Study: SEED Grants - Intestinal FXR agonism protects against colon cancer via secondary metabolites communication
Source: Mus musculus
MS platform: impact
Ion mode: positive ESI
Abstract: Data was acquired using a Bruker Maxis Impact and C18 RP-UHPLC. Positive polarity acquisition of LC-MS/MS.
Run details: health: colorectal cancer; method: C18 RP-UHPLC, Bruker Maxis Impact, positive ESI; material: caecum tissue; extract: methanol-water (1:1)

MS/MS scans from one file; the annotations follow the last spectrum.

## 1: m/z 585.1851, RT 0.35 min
132.065 20 C5H10NO3+
133.067 2
160.059 100
161.065 7
247.090 8
293.095 71
294.097 7
315.078 2
## 2: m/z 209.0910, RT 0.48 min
92.048 7
92.062 7
93.047 6
94.064 10 C6H8N+
99.004 5
104.050 5 C7H6N+
105.033 9
110.051 6
116.963 4
117.053 7
118.069 23
119.071 15
120.043 26 C7H6NO+ (loss of C3H7NO2)
120.081 9
128.047 4
132.044 11 C8H6NO+ (loss of C2H7NO2)
136.076 11
142.049 5
146.059 100 C9H8NO+ (loss of CH5NO2)
147.067 21 C9H9NO+•
149.053 4
161.025 5
174.054 27 C10H8NO2+ (loss of H2O + NH3)
175.034 5
175.053 5
206.931 6
209.094 4 C10H13N2O3+ (precursor)
## 3: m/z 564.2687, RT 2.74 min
86.099 7
102.057 8
140.069 10 C5H8N4O+•
150.058 14 C5H12NO2S+
157.133 68 C8H17N2O+
158.082 7
159.078 7
167.079 16 C6H9N5O+•
168.064 6
183.077 6
185.092 11 C8H13N2O3+
185.129 50 C9H17N2O2+
186.126 6
187.143 7 C9H19N2O2+
197.130 15
203.102 100 C8H15N2O4+
204.109 11 C6H14N5O3+
213.087 24 C9H13N2O4+
215.082 8 C12H11N2O2+
215.139 7 C10H19N2O3+
231.097 75 C9H15N2O5+
232.103 10
261.088 51
262.092 7
268.164 33 C13H22N3O3+
269.166 7
279.103 10 C15H19O3S+
286.175 27 C13H24N3O4+
298.173 8
301.082 16 C15H13N2O5+
362.133 11 C9H24N5O8S+
369.207 6 C20H33O4S+
380.146 17 C14H26N3O7S+
387.219 7
397.205 9
415.219 6
## 4: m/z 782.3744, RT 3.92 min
104.050 3
132.105 4
136.075 16 C8H10NO+
137.078 3
155.117 5 C8H15N2O+
183.113 7 C9H15N2O2+
200.138 100
201.140 6
228.133 86 C10H18N3O3+
229.135 12
233.094 6
247.111 3
261.089 35
263.084 3
265.117 11 C13H17N2O4+
275.097 3
293.111 7
295.164 26 C15H23N2O4+
314.158 4
331.177 4
342.148 4
359.174 36
360.177 6
384.162 4
402.174 4
424.153 14
424.210 8
460.219 5
471.190 3
488.219 31 C25H34N3O5S+
489.221 10
555.252 9
556.249 3
651.276 7 C29H43N6O9S+
652.292 4
782.379 6 C35H56N7O11S+ (precursor)
## 5: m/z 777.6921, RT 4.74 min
104.107 6
117.058 3
131.115 3
157.084 5 C6H14NaO3+
169.093 3
170.986 3
181.100 3
187.143 4
210.085 3
221.104 3
258.147 3
281.117 4
296.125 3
300.168 3
309.945 4
323.964 12
335.962 4
350.977 10
352.964 3
379.948 11
417.095 3
440.814 3
448.844 4
563.762 4
576.765 7
577.765 3
591.749 5
604.784 20
605.783 5
633.760 19
718.656 9
731.687 100 C46H92NaO4+ (loss of CH2O2)
732.696 10
733.694 3
742.285 3
760.668 4
## 6: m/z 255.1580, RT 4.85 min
91.054 8 C7H7+
97.067 6
107.086 12
111.077 9
119.085 14 C9H11+
121.063 5
121.100 8
123.080 10 C8H11O+
125.060 7
129.109 6
135.080 100 C9H11O+
136.085 19
138.067 17 C8H10O2+•
139.074 6
143.087 5
144.090 5
149.095 16 C10H13O+
167.143 10 C11H19O+ (loss of C3H4O3)
168.143 5
171.115 5
175.010 5
177.129 8
178.135 5
181.086 22 C10H13O3+ (loss of C4H10O)
181.156 9
182.090 9
191.139 19
192.156 7
193.157 26 C13H21O+ (loss of CH2O3)
195.137 78 C12H19O2+ (loss of C2H4O2)
209.152 32
219.140 7
225.045 10
233.047 5
237.149 35 C14H21O3+ (loss of H2O)
238.148 7
## 7: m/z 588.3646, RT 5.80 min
104.107 14 C5H14NO+
124.999 3
184.072 100 C5H15NO4P+
185.074 6
258.110 4
570.355 5 C30H53NO7P+ (loss of H2O)
588.365 18 C30H55NO8P+ (precursor)
## 8: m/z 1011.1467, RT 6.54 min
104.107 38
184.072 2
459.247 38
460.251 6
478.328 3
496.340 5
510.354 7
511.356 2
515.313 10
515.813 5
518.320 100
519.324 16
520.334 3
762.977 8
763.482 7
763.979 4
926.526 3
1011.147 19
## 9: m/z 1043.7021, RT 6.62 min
104.107 3
184.072 100 C5H15NO4P+
185.075 6
459.247 3
485.262 4
496.337 2
504.344 2
518.322 6
519.322 3
522.353 42
523.359 11
524.360 2
544.341 6
545.341 6
546.350 3
1043.705 6 C52H105N2O14P2+ (precursor)
## 10: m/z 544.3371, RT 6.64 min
86.098 4
104.108 15
105.112 3
125.000 9
146.980 17
184.073 100
185.076 10
258.110 3
339.286 13 C19H40NaO3+
484.251 3
485.261 6 C23H43NaO7P+ (loss of C3H9N)
541.373 4
544.335 3 C26H52NNaO7P+ (precursor)
## 11: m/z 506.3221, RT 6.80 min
104.107 13 C5H14NO+
125.000 4
184.072 100 C5H15NO4P+
258.113 3
327.288 3
492.343 5
## 12: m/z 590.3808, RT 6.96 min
104.107 11 C5H14NO+
125.001 4
184.072 100 C5H15NO4P+
185.076 6
258.108 3
333.277 2
572.371 3
590.383 19 C30H57NO8P+ (precursor)
## 13: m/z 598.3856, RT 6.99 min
98.988 3
104.108 20 C5H14NO+
124.996 2
155.010 7 C3H8O5P+
184.072 100 C5H15NO4P+
184.116 3
185.079 7
258.106 6
261.035 3
341.302 73 C21H41O3+
342.310 7
521.310 2
580.377 5 C32H55NO6P+ (loss of H2O)
581.388 2
595.382 6
595.419 3
598.380 15 C32H57NO7P+ (precursor)
## 14: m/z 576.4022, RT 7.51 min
86.097 2
104.107 16 C5H14NO+
125.000 3
184.072 100 C5H15NO4P+
185.078 3
258.110 3
393.333 2
515.307 3
558.398 2
559.393 3
576.403 15 C30H59NO7P+ (precursor)
## 15: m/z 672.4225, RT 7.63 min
86.094 2
146.981 9 C2H5NaO4P+
184.072 100
185.074 6
186.085 2
220.016 2
262.100 2
357.105 3
369.356 2
416.181 2
467.379 6
468.370 3
478.324 3
487.276 3
489.356 40
490.359 16
491.373 2
589.421 4
613.346 27 C30H55NaO9P+ (loss of C3H9N)
614.356 7
615.369 3
656.509 2
672.425 17 C33H64NNaO9P+ (precursor)
## 16: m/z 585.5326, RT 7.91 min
104.108 5
184.072 19
189.006 4
225.041 4
239.056 3
304.260 100 C18H35NNaO+
305.265 21
306.266 3
335.170 2
337.168 6
338.170 2
534.399 3
552.403 9
553.407 5
## 17: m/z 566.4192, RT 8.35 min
83.086 3
93.072 4
95.087 8
104.107 19 C5H14NO+
111.119 2
113.096 2
121.101 11 C9H13+
123.116 4 C9H15+
125.000 3
125.094 6
135.117 16 C10H15+
137.130 2
139.109 7
149.131 11 C11H17+
153.123 3
163.147 10 C12H19+
164.153 3
165.164 3
167.143 4
177.162 3
181.160 5
184.072 100 C5H15NO4P+
185.075 6
191.180 6 C14H23+
195.174 7 C13H23O+
205.195 4 C15H25+
247.240 24 C18H31+
265.252 44 C18H33O+
266.254 9
267.260 2
283.261 4
383.354 2
529.498 8
530.502 6
548.405 5 C29H59NO6P+ (loss of H2O)
566.422 15 C29H61NO7P+ (precursor)
## 18: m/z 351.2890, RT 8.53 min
93.074 9
94.076 5
95.085 5 C7H11+
97.101 4 C7H13+
107.063 4
107.083 10
109.067 7
109.101 15 C8H13+
119.085 8 C9H11+
121.103 18
123.080 13 C8H11O+
135.115 12
143.085 5 C11H11+
147.113 4
149.133 5 C11H17+
153.127 4 C10H17O+
161.126 5
163.148 11 C12H19+
165.125 6
167.144 10
175.147 8 C13H19+
177.161 4
179.141 27
179.185 5
191.141 4
205.193 5 C15H25+
207.175 4 C14H23O+
221.186 8
235.167 4 C15H23O2+
263.200 7 C17H27O2+ (loss of C5H12O)
277.214 16 C18H29O2+ (loss of C4H10O)
281.211 9 C17H29O3+ (loss of C5H10)
305.283 7 C21H37O+ (loss of CH2O2)
333.277 53 C22H37O2+ (loss of H2O)
334.281 5
351.288 100 C22H39O3+ (precursor)

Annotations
1 (585.1851): Composition C20H33N4O16+; not identified further.
2 (209.0910): Formula C10H12N2O3, ion [M+H]+. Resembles Kynurenine (Nc1ccccc1C(=O)CC(N)C(=O)O) but not peak for peak; possibly an isomer.
3 (564.2687): C23H42N5O9S+; most likely C23H41N5O9S as [M+H]+. No structure assigned.
4 (782.3744): C35H56N7O11S+; most likely C35H55N7O11S as [M+H]+. No structure assigned. Likely class: Carboxylic acids and derivatives. (p = 0.97)
5 (777.6921): Composition C47H94NaO6+; not identified further. (p = 0.92)
6 (255.1580): Composition C14H23O4+; not identified further. (p = 0.95)
7 (588.3646): [M+H]+ of PC 22:3, C30H54NO8P.
8 (1011.1467): No confident match or formula.
9 (1043.7021): Composition C52H105N2O14P2+; not identified further.
10 (544.3371): Composition C26H52NNaO7P+; not identified further.
11 (506.3221): LPC 17:2, C25H48NO7P, [M+H]+; lysophosphatidylcholine by its class-specific fragments.
12 (590.3808): C30H57NO8P+; most likely C30H56NO8P as [M+H]+. No structure assigned. Likely class: Glycerophospholipids.
Candidates for C30H56NO8P [M+H]+, with the chance of each: 0.13 CCCCCc1oc(CCCCCCCCCCC(=O)OCC(O)COP(=O)([O-])OCC[N+](C)(C)C)c(C)c1C (in silico); 0.07 CCCCCc1oc(CCCCCCCCCCC(=O)OC(CO)COP(=O)([O-])OCC[N+](C)(C)C)c(C)c1C (in silico); 0.80 something else
13 (598.3856): Fragments are those of a lysophosphatidylcholine. Mass fits LPC 24:5, C32H56NO7P, as [M+H]+. Double-bond position and branching are not determined.
14 (576.4022): [M+H]+ of LPC 22:2, C30H58NO7P (rule-based lipid annotation).
15 (672.4225): Composition C33H64NNaO9P+; not identified further. Likely class: Glycerophospholipids. (p = 0.99)
16 (585.5326): Composition C36H70N2NaO2+; not identified further. This ion alone may not settle the call. (p = 0.97)
17 (566.4192): Lipid: LPC 21:0 (C29H60NO7P, [M+H]+). The spectrum gives chain length, not branching or attachment site.
18 (351.2890): Composition C22H39O3+; not identified further.
Candidates for C22H38O3 [M+H]+, with the chance of each: 0.23 3,4-Dimethyl-5-pentyl-2-furanundecanoic acid, CCCCCc1oc(CCCCCCCCCCC(=O)O)c(C)c1C; 0.77 something else
